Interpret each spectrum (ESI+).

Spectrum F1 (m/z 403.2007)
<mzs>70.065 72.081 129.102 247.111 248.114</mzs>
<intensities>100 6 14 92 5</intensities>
<ion>"C4H8N+" "C4H10N+" "C6H13N2O+" "C10H19N2O3S+ (loss of C7H12N2O2)" ""</ion>
Annotation: Likely formula C17H30N4O5S ([M+H]+, ion C17H31N4O5S+). tR 134 s.
Chance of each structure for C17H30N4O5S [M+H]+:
  CSCCC(NC(=O)C1CCCN1C(=O)C(NC(=O)CN)C(C)C)C(=O)O (in silico): 22%
  something else: 78%

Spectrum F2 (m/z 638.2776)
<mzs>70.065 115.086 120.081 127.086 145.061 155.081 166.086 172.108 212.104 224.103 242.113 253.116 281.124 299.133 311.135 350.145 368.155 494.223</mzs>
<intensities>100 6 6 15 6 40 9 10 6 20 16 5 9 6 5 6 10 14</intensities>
<ion>"C4H8N+" "C5H11N2O+" "C8H10N+" "C6H11N2O+" "C5H9N2O3+" "C7H11N2O2+" "C9H12NO2+" "C7H14N3O2+" "C9H14N3O3+" "C10H14N3O3+" "C10H16N3O4+" "" "" "C11H23O9+" "C13H19N4O5+" "" "" "C22H32N5O8+ (loss of C5H8N2O3)"</ion>
Annotation: Likely formula C27H39N7O11 ([M+H]+, ion C27H40N7O11+). Likely class: Polypeptides. tR 134 s.

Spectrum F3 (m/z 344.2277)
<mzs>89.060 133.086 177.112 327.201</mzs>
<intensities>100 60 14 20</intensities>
<ion>"C4H9O2+ from *CCOCCO" "C6H13O3+ from *CCOCCOCCO" "C8H17O4+ from *CCOCCOCCOCCO" "C14H31O8+ (loss of NH3)"</ion>
Annotation: C14H30O8, seen as [M+NH4]+; assigned to heptaethylene glycol, OCCOCCOCCOCCOCCOCCOCCO. Likely class: Organooxygen compounds. tR 134 s.
Chance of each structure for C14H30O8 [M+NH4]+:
  heptaethylene glycol, OCCOCCOCCOCCOCCOCCOCCO: 96%
  something else: 4%

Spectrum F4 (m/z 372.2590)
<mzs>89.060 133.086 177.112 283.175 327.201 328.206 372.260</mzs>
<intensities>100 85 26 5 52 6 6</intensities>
<ion>"C4H9O2+" "C6H13O3+" "C8H17O4+ (loss of C8H21NO4)" "C12H27O7+ (loss of C4H11NO)" "C14H31O8+ (loss of C2H7N)" "" "C16H38NO8+ (precursor)"</ion>
Annotation: Likely formula C16H34O8 ([M+NH4]+, ion C16H38NO8+). Likely class: Organooxygen compounds. tR 136 s.
Chance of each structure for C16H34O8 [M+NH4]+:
  CCOCCOCCOCCOCCOCCOCCOCCO: 20%
  something else: 80%

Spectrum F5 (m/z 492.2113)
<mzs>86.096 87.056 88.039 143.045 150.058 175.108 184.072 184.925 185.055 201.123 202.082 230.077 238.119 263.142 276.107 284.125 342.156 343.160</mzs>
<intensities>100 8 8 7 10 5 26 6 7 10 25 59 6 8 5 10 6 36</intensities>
<ion>"C5H12N+" "C3H7N2O+" "C3H6NO2+" "C5H7N2O3+" "C5H12NO2S+" "C7H15N2O3+" "C7H10N3O3+" "" "C7H9N2O4+" "C9H17N2O3+" "C7H12N3O4+" "C8H12N3O5+" "C11H16N3O3+" "" "" "" "C17H20N5O3+ (loss of C2H14O5S)" "C14H23N4O6+ (loss of C5H11NO2S)"</ion>
Annotation: Likely formula C19H33N5O8S ([M+H]+, ion C19H34N5O8S+). Likely class: Polypeptides. tR 137 s.
Chance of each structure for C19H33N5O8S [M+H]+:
  CSCCC(NC(=O)C(CC(C)C)NC(=O)C(CC(=O)O)NC(=O)C(N)CC(N)=O)C(=O)O (in silico): 13%
  CCC(C)C(NC(=O)C(CC(=O)O)NC(=O)C(N)CC(N)=O)C(=O)NC(CCSC)C(=O)O (in silico): 7%
  something else: 80%

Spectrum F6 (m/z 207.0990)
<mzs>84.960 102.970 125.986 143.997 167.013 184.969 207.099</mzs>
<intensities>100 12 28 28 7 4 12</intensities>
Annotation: Unassigned. tR 141 s.

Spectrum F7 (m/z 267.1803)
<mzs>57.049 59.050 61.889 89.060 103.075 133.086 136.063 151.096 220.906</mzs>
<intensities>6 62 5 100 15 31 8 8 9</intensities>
<ion>"" "C3H7O+" "" "C4H9O2+ (loss of C8H18O4)" "C5H11O2+ (loss of C7H16O4)" "C6H13O3+ (loss of C6H14O3)" "" "C6H15O4+ (loss of C6H12O2)" ""</ion>
Annotation: Likely formula C12H26O6 ([M+H]+, ion C12H27O6+). Likely class: Organooxygen compounds. tR 148 s.
Chance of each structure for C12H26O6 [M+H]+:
  CC(O)COCCOCCOCCOCC(C)O: 8%
  CC(CO)OCCOCCOCCOC(C)CO: 5%
  OCCCOCCOCCOCCOCCCO: 5%
  CC(CO)OCC(C)OCCOCCOCCO (in silico): 4%
  CC(O)COC(C)COCCOCCOCCO (in silico): 3%
  something else: 75%

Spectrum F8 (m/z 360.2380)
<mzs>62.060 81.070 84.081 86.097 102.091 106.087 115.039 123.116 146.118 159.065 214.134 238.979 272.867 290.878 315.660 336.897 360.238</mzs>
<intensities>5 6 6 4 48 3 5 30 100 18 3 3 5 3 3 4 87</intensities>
<ion>"C2H8NO+" "C6H9+" "C5H10N+" "C5H12N+" "C5H12NO+" "" "C5H7O3+" "C9H15+" "C7H16NO2+" "C7H11O4+" "" "" "" "" "" "" "C18H34NO6+ (precursor)"</ion>
Annotation: Likely formula C18H33NO6 ([M+H]+, ion C18H34NO6+). tR 148 s.
Chance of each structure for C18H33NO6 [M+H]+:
  COC(=O)CCC(=O)OC1CC(C)(C)N(OCC(C)(C)O)C(C)(C)C1: 4%
  CC(C)(O)CON1C(C)(C)CC(OC(=O)CCCC(=O)O)CC1(C)C: 3%
  CC1(C)CC(O)CC(C)(C)N1CCOCCOC(=O)CCCC(=O)O (in silico): 3%
  something else: 90%

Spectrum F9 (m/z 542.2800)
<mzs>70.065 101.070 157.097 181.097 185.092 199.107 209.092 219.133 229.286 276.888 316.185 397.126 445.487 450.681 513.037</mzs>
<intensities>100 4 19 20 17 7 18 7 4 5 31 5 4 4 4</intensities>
<ion>"C4H8N+" "" "C7H13N2O2+" "C9H13N2O2+" "C8H13N2O3+" "C9H15N2O3+" "C10H13N2O3+" "" "" "" "" "" "" "" ""</ion>
Annotation: Likely formula C24H39N5O9 ([M+H]+, ion C24H40N5O9+). Likely class: Polypeptides. tR 148 s.

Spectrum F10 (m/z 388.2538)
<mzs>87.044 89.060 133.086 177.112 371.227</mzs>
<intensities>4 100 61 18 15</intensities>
<ion>"" "C4H9O2+ from *CCOCCO" "C6H13O3+ from *CCOCCOCCO" "C8H17O4+ from *CCOCCOCCOCCO" "C16H35O9+ (loss of NH3)"</ion>
Annotation: C16H34O9, seen as [M+NH4]+; assigned to Octaethylene glycol, OCCOCCOCCOCCOCCOCCOCCOCCO. Likely class: Organooxygen compounds. tR 149 s.
Chance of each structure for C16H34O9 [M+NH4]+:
  Octaethylene glycol, OCCOCCOCCOCCOCCOCCOCCOCCO: 90%
  something else: 10%

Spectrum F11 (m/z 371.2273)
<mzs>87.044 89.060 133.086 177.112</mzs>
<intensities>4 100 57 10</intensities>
<ion>"" "C4H9O2+ from *CCOCCO" "C6H13O3+ from *CCOCCOCCO" "C8H17O4+ from *CCOCCOCCOCCO"</ion>
Annotation: C16H34O9, seen as [M+H]+; assigned to Octaethylene glycol, OCCOCCOCCOCCOCCOCCOCCOCCO. tR 149 s.
Chance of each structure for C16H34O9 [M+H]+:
  Octaethylene glycol, OCCOCCOCCOCCOCCOCCOCCOCCO: 92%
  something else: 8%

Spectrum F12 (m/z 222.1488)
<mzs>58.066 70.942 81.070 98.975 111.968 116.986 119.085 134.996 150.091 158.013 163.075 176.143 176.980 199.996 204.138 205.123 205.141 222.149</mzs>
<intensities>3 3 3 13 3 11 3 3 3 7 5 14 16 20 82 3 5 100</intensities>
<ion>"" "" "" "" "" "" "" "" "C9H12NO+ (loss of C4H8O)" "" "C10H11O2+ (loss of C3H9N)" "C12H18N+ (loss of CH2O2)" "" "" "C13H18NO+ (loss of H2O)" "" "" "C13H20NO2+ (precursor)"</ion>
Annotation: Ion formula C13H20NO2+; adduct and structure open. tR 150 s.

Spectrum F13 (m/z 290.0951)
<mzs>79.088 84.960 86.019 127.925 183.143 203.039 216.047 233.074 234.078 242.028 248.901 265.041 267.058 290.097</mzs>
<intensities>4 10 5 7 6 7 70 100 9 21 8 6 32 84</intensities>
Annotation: Unknown. tR 152 s.

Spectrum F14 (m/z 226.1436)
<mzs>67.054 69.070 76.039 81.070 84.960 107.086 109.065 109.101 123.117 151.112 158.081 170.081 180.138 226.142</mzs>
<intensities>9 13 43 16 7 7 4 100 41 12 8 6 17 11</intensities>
<ion>"C5H7+ (loss of C7H13NO3)" "" "C2H6NO2+ (loss of C10H14O)" "C6H9+ (loss of C6H11NO3)" "" "C8H11+ (loss of C4H9NO3)" "C7H9O+ (loss of C5H11NO2)" "C8H13+ (loss of C4H7NO3)" "C9H15+ (loss of C3H5NO3)" "C10H15O+ (loss of C2H5NO2)" "" "" "C11H18NO+ (loss of CH2O2)" "C12H20NO3+ (precursor)"</ion>
Annotation: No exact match. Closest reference: *N=CC(=O)O with * = one 8:1 acyl chain ([M+H]+ 198.1125), shifted by +28.0313 (+C2H4). Ion C12H20NO3+, neutral C12H19NO3. The link is tentative. tR 154 s.

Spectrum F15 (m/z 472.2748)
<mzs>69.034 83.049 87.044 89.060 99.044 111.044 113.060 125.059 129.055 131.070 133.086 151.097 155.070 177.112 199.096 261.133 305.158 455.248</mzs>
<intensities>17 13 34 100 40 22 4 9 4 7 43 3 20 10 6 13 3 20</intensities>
<ion>"C4H5O+" "C5H7O+" "C4H7O2+" "C4H9O2+" "C5H7O2+" "C6H7O2+" "" "C7H9O2+" "" "C6H11O3+" "C6H13O3+" "" "C8H11O3+" "C8H17O4+" "C10H15O4+" "" "" "C20H39O11+ (loss of NH3)"</ion>
Annotation: Likely formula C20H38O11 ([M+NH4]+, ion C20H42NO11+). tR 154 s.
Chance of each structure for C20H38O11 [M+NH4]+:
  OCCOCCOCCOCCOC1COC2C(OCCOCCOCCO)COC12 (in silico): 12%
  OCCOCCOCCOCCOC=COC=COCCOCCOCCOCCO (in silico): 3%
  something else: 85%

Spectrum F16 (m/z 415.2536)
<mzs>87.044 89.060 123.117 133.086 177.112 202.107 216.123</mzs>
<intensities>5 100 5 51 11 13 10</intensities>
<ion>"C4H7O2+" "C4H9O2+ from *CCOCCO" "C9H15+" "C6H13O3+ from *CCOCCOCCO" "C8H17O4+ from *CCOCCOCCOCCO" "" ""</ion>
Annotation: C18H38O10, seen as [M+H]+; assigned to Nonaethylene glycol, OCCOCCOCCOCCOCCOCCOCCOCCOCCO. tR 158 s.
Chance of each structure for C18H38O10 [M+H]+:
  Nonaethylene glycol, OCCOCCOCCOCCOCCOCCOCCOCCOCCO: 91%
  something else: 9%

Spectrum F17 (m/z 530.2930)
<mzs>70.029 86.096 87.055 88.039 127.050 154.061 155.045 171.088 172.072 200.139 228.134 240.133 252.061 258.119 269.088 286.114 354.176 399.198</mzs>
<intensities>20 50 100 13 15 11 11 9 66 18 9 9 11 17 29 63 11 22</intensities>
<ion>"C3H4NO+" "C5H12N+" "C3H7N2O+" "C3H6NO2+" "C5H7N2O2+" "C6H8N3O2+" "C6H7N2O3+" "C6H11N4O2+" "C6H10N3O3+" "C9H18N3O2+" "C10H18N3O3+" "C11H18N3O3+" "C10H10N3O5+" "" "C10H13N4O5+" "C10H16N5O5+" "C15H24N5O5+ (loss of C7H16N2O3)" "C16H27N6O6+ (loss of C6H13NO2)"</ion>
Annotation: Likely formula C22H39N7O8 ([M+H]+, ion C22H40N7O8+). Likely class: Polypeptides. tR 161 s.

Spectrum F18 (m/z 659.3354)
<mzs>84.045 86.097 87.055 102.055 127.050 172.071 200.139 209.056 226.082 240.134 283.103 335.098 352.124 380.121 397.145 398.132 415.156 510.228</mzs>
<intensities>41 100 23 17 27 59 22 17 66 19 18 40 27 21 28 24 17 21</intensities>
<ion>"C4H6NO+" "C5H12N+" "C3H7N2O+" "C4H8NO2+" "C5H7N2O2+" "C6H10N3O3+" "C9H18N3O2+" "" "C9H12N3O4+" "C11H18N3O3+" "" "" "C13H22NO10+" "C15H18N5O7+" "" "" "C15H23N6O8+" "C18H34N6O11+•"</ion>
Annotation: Likely formula C27H46N8O11 ([M+H]+, ion C27H47N8O11+). Likely class: Carboxylic acids and derivatives. tR 164 s.

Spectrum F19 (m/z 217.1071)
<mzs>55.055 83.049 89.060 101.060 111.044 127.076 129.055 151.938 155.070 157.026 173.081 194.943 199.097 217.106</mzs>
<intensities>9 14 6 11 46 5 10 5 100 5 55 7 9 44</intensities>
<ion>"C4H7+ (loss of C6H10O5)" "C5H7O+ (loss of C5H10O4)" "C4H9O2+ (loss of C6H8O3)" "C5H9O2+ (loss of C5H8O3)" "C6H7O2+ (loss of C4H10O3)" "C7H11O2+ (loss of C3H6O3)" "C6H9O3+ (loss of C4H8O2)" "" "C8H11O3+ (loss of C2H6O2)" "" "C8H13O4+ (loss of C2H4O)" "" "C10H15O4+ (loss of H2O)" "C10H17O5+ (precursor)"</ion>
Annotation: Ion formula C10H17O5+; adduct and structure open. tR 167 s.

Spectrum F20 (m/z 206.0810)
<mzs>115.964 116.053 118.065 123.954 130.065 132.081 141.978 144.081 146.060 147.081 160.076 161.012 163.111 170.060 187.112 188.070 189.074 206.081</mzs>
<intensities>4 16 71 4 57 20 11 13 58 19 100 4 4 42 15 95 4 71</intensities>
<ion>"" "" "C8H8N+ from *c1c[nH]c2ccccc12" "" "C9H8N+ indolylmethyl (quinolinium)" "C9H10N+ from *Cc1c[nH]c2ccccc12" "" "C10H10N+ (loss of CH2O3)" "C9H8NO+ (loss of C2H4O2)" "" "C10H10NO+ (loss of CH2O2)" "" "" "C11H8NO+ (loss of 2 H2O)" "" "C11H10NO2+ (loss of H2O)" "" "C11H12NO3+ (precursor)"</ion>
Annotation: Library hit: Indolelactic acid; C11H11NO3; [M+H]+; c12ccccc1c(CC(O)C(=O)O)c[nH]2. (Organoheterocyclic compounds > Indoles and derivatives). tR 172 s.

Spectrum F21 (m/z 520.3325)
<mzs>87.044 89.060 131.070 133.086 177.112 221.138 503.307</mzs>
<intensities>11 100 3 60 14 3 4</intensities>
<ion>"C4H7O2+" "C4H9O2+ from *CCOCCO" "C6H11O3+" "C6H13O3+ from *CCOCCOCCO" "C8H17O4+ from *CCOCCOCCOCCO" "C10H21O5+ from *CCOCCOCCOCCOCCO" "C22H47O12+ (loss of NH3)"</ion>
Annotation: Level 2: undecaethylene glycol | C22H46O12 | [M+NH4]+ | OCCOCCOCCOCCOCCOCCOCCOCCOCCOCCOCCO Stereochemistry is not determined. tR 173 s.

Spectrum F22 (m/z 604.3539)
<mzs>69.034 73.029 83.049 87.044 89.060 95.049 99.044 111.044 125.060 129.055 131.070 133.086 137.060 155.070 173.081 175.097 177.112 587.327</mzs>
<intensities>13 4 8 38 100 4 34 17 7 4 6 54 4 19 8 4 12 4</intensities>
<ion>"C4H5O+" "C3H5O2+" "C5H7O+" "C4H7O2+" "C4H9O2+" "" "C5H7O2+" "C6H7O2+" "C7H9O2+" "C6H9O3+" "C6H11O3+" "C6H13O3+" "" "C8H11O3+" "C8H13O4+" "" "C8H17O4+" "C26H51O14+ (loss of NH3)"</ion>
Annotation: Likely formula C26H50O14 ([M+NH4]+, ion C26H54NO14+). tR 176 s.

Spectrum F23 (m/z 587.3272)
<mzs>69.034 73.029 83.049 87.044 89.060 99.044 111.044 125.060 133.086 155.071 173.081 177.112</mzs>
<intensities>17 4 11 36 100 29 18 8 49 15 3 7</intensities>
<ion>"C4H5O+" "" "C5H7O+" "C4H7O2+" "C4H9O2+" "C5H7O2+" "C6H7O2+" "C7H9O2+" "C6H13O3+" "C8H11O3+" "" "C8H17O4+"</ion>
Annotation: Ion formula C26H51O14+; adduct and structure open. tR 176 s.

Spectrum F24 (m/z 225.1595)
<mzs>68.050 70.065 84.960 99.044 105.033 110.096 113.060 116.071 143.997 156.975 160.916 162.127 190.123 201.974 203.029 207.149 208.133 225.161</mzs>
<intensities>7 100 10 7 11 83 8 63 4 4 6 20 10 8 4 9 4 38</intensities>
<ion>"C4H6N+ (loss of C8H15NO2)" "C4H8N+ (loss of C8H13NO2)" "" "C5H7O2+ (loss of C7H14N2)" "C7H5O+ (loss of C5H16N2O)" "C7H12N+ (loss of C5H9NO2)" "C6H9O2+ (loss of C6H12N2)" "C5H10NO2+ (loss of C7H11N)" "" "" "" "C11H16N+ (loss of CH5NO2)" "C12H16NO+ (loss of H2O + NH3)" "" "" "C12H19N2O+ (loss of H2O)" "" "C12H21N2O2+ (precursor)"</ion>
Annotation: Ion formula C12H21N2O2+; adduct and structure open. tR 177 s.

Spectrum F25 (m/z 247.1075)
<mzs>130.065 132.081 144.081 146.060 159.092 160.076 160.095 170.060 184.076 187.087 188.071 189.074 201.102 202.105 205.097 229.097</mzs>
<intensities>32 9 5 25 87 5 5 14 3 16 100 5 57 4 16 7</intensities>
<ion>"C9H8N+ indolylmethyl (quinolinium)" "C9H10N+ from *Cc1c[nH]c2ccccc12" "C10H10N+ (loss of C3H5NO3)" "C9H8NO+ (loss of C4H7NO2)" "C10H11N2+ tryptophan immonium" "C10H10NO+ (loss of C3H5NO2)" "" "C11H8NO+ (loss of C2H7NO2)" "C12H10NO+ (loss of CH5NO2)" "C11H11N2O+ (loss of C2H4O2)" "C11H10NO2+ from *C(Cc1c[nH]c2ccccc12)C(=O)O" "" "C12H13N2O+ (loss of CH2O2)" "" "C11H13N2O2+ (loss of C2H2O)" "C13H13N2O2+ (loss of H2O)"</ion>
Annotation: Level 2: N-Acetyltryptophan | C13H14N2O3 | [M+H]+ | CC(=O)NC(Cc1c[nH]c2ccccc12)C(=O)O. Belongs to Organic acids and derivatives > Carboxylic acids and derivatives. tR 177 s.

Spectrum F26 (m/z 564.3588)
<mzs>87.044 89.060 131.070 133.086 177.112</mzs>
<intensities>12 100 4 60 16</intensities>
<ion>"C4H7O2+" "C4H9O2+ from *CCOCCO" "C6H11O3+" "C6H13O3+ from *CCOCCOCCO" "C8H17O4+ from *CCOCCOCCOCCO"</ion>
Annotation: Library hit: dodecaethylene glycol; C24H50O13; [M+NH4]+; OCCOCCOCCOCCOCCOCCOCCOCCOCCOCCOCCOCCO. Isomers are not excluded. tR 178 s.

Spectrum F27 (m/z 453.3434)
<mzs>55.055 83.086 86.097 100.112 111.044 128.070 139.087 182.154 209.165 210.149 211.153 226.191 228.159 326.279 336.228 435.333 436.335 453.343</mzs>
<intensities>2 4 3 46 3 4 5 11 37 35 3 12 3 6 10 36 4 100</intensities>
<ion>"C4H7+" "C6H11+" "C5H12N+" "C6H14N+" "C6H7O2+" "C6H10NO2+" "C7H11N2O+" "C11H20NO+" "C12H21N2O+" "C12H20NO2+" "" "C12H24N3O+" "C12H22NO3+" "C18H36N3O2+ (loss of C6H9NO2)" "C18H30N3O3+ (loss of C6H15NO)" "C24H43N4O3+ (loss of H2O)" "" "C24H45N4O4+ (precursor)"</ion>
Annotation: Ion formula C24H45N4O4+; adduct and structure open. Likely class: Lactams. tR 180 s.

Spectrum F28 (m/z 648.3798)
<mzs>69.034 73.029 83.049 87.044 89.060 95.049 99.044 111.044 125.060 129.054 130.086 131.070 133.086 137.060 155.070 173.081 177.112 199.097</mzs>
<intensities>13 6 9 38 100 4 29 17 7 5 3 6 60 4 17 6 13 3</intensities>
<ion>"C4H5O+" "C3H5O2+" "C5H7O+" "C4H7O2+" "C4H9O2+" "" "C5H7O2+" "C6H7O2+" "C7H9O2+" "C6H9O3+" "" "C6H11O3+" "C6H13O3+" "C8H9O2+" "C8H11O3+" "C8H13O4+" "C8H17O4+" ""</ion>
Annotation: Likely formula C28H54O15 ([M+NH4]+, ion C28H58NO15+). tR 182 s.
Chance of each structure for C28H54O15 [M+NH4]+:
  OCCOCCOCCOCCOCCOCCOC1COC2C(OCCOCCOCCOCCOCCO)COC12 (in silico): 14%
  something else: 86%

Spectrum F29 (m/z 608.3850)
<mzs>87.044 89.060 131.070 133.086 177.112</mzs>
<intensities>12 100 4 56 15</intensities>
<ion>"C4H7O2+" "C4H9O2+" "" "C6H13O3+" "C8H17O4+"</ion>
Annotation: Tentative: HO-PEG13-OH (C26H54O14, [M+NH4]+), OCCOCCOCCOCCOCCOCCOCCOCCOCCOCCOCCOCCOCCO, or a close isomer. tR 183 s.

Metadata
Sample origin: Mus musculus
Mass spectrometer: Q Exactive
Study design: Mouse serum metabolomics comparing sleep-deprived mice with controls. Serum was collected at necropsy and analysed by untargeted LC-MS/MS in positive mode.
Sample: treatment: control (no sleep deprivation); material: serum; extract: methanol-water (4:1); strain: C57BL/6N; health: healthy; method: C18 reverse phase, positive mode, Q Exactive
Title: ONR Primary - plasma
Repository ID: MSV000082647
